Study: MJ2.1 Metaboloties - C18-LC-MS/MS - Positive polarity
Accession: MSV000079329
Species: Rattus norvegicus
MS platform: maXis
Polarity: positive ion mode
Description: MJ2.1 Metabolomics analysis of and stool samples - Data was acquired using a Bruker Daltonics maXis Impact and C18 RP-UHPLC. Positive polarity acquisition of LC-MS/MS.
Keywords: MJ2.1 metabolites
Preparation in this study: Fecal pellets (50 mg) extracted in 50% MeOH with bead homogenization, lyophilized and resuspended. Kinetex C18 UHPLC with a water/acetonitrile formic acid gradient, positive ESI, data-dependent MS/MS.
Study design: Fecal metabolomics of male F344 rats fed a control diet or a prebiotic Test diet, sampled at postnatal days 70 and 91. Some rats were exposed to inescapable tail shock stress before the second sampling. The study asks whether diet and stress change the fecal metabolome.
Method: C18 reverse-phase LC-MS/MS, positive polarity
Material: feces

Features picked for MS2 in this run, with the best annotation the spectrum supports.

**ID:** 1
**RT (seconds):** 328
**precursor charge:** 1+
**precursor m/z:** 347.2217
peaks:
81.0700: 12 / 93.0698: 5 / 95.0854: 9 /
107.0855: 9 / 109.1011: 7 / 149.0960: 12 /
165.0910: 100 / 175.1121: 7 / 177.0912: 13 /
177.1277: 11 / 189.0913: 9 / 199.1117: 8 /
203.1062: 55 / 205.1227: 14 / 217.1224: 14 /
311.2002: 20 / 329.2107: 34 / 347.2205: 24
C21H31O4+; most likely C21H30O4 as [M+H]+. No structure assigned.
Structure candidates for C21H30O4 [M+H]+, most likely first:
- Cc1c(C)c2c(c(C)c1O)C=CC(C)(CCCC(C)CCC(=O)O)O2 (in silico) (0.13)
- something else (0.87)
Peak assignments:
- 347.2205: C21H31O4+ precursor
- 329.2107: C21H29O3+
- 311.2002: C21H27O2+
- 217.1224: C14H17O2+
- 205.1227: C13H17O2+
- 203.1062: C13H15O2+
- 199.1117: C14H15O+
- 189.0913: C12H13O2+
- 177.1277: C12H17O+
- 177.0912: C11H13O2+
- 175.1121: C12H15O+
- 165.0910: C10H13O2+
- 149.0960: C10H13O+
- 109.1011: C8H13+
- 107.0855: C8H11+
- 95.0854: C7H11+
- 93.0698: C7H9+
- 81.0700: C6H9+

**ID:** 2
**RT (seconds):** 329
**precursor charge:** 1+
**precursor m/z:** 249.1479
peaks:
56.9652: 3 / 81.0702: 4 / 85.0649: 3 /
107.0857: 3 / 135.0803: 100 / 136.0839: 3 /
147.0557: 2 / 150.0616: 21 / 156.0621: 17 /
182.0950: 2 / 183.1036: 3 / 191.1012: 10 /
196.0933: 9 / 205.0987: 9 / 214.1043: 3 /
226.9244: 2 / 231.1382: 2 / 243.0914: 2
C15H21O3+; most likely C15H20O3 as [M+H]+. No structure assigned.
Structure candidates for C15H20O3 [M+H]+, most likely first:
- Cc1ccc2c(c1C)OC(C)(CCC(=O)O)CC2 (0.43)
- something else (0.57)
Peak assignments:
- 135.0803: C9H11O+

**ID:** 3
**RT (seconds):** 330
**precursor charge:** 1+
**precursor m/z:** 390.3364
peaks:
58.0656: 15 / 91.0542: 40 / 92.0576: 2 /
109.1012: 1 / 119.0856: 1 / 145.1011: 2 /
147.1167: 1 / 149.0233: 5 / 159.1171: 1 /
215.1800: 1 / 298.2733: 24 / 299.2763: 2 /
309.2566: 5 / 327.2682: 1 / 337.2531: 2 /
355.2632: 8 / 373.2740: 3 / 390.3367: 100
C25H44NO2+; most likely C25H44NO2 as [M]+. No structure assigned. Class: Benzene and substituted derivatives.
Structure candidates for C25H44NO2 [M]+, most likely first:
- C[N+](C)(CCCCCCCCCCCCCCCC(=O)O)Cc1ccccc1 (in silico) (0.20)
- COC(=O)CCCCCCCCCCCCCC[N+](C)(C)Cc1ccccc1 (in silico) (0.03)
- something else (0.77)
Peak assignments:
- 390.3367: C25H44NO2+ precursor
- 309.2566: C23H33+
- 298.2733: C18H36NO2+
- 145.1011: C11H13+
- 91.0542: C7H7+
- 58.0656: C3H8N+
